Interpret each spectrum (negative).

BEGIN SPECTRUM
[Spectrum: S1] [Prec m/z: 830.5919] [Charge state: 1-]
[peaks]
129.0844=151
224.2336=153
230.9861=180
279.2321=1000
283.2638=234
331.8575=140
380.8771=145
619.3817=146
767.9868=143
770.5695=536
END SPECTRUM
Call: Lipid: PC 18:0_18:2 (C44H84NO8P, [M+HCOO]-). Elutes at 23.7 min. Energy setting: 25.

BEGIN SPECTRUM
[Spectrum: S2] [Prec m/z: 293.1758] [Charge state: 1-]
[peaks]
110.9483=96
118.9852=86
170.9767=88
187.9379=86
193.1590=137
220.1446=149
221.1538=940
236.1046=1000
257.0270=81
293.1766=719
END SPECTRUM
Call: Ion C17H25O4-, likely [M-H]- of C17H26O4; structure open. Elutes at 23.8 min. Energy setting: 25.
Candidates for C17H26O4 [M-H]-, with the chance of each: CC(C)(C)C1=CC(O)(CCC(=O)O)C=C(C(C)(C)C)C1=O (0.36); CCOC(=O)C1=CC(O)(C(C)(C)C)C(=O)C(C(C)(C)C)=C1 (0.04); (3,5-ditert-butyl-4-hydroxyphenyl) 3-hydroxypropanoate, CC(C)(C)c1cc(OC(=O)CCO)cc(C(C)(C)C)c1O (0.04); not listed (0.56)

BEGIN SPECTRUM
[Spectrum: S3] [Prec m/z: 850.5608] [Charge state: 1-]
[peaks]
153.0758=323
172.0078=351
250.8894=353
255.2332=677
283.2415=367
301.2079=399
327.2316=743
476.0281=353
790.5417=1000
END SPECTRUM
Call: phosphatidylcholine; PC 16:0_22:6; C46H80NO8P; [M+HCOO]-. Elutes at 23.8 min. Energy setting: 25.

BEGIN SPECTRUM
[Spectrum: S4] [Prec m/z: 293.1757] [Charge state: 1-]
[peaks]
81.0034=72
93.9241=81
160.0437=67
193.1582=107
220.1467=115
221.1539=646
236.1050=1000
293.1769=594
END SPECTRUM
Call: Ion C17H25O4-, likely [M-H]- of C17H26O4; structure open. Elutes at 23.7 min. Energy setting: 25.
Candidates for C17H26O4 [M-H]-, with the chance of each: CC(C)(C)C1=CC(O)(CCC(=O)O)C=C(C(C)(C)C)C1=O (0.36); CCOC(=O)C1=CC(O)(C(C)(C)C)C(=O)C(C(C)(C)C)=C1 (0.04); (3,5-ditert-butyl-4-hydroxyphenyl) 3-hydroxypropanoate, CC(C)(C)c1cc(OC(=O)CCO)cc(C(C)(C)C)c1O (0.04); not listed (0.56)

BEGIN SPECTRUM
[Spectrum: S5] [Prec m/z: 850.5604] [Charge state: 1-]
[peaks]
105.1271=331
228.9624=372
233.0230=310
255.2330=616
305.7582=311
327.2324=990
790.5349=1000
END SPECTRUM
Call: Head-group and chain ions give phosphatidylcholine: PC 16:0_22:6, C46H80NO8P, [M+HCOO]-. Elutes at 23.6 min. Energy setting: 25.

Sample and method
Source: Mus musculus
Instrument: Thermo Q Exactive Plus Orbitrap
Preparation in this study: Liver lipids extracted by MTBE/methanol/water, dried under nitrogen; reversed-phase C18 UPLC; Q Exactive Plus, positive and negative ESI, MS1 200-1800, HCD MS2; LipidSearch identification.
Run details: treatment: 24 h fasting, no NAC; genotype: wild type; material: liver; method: negative mode, reversed phase C18
Data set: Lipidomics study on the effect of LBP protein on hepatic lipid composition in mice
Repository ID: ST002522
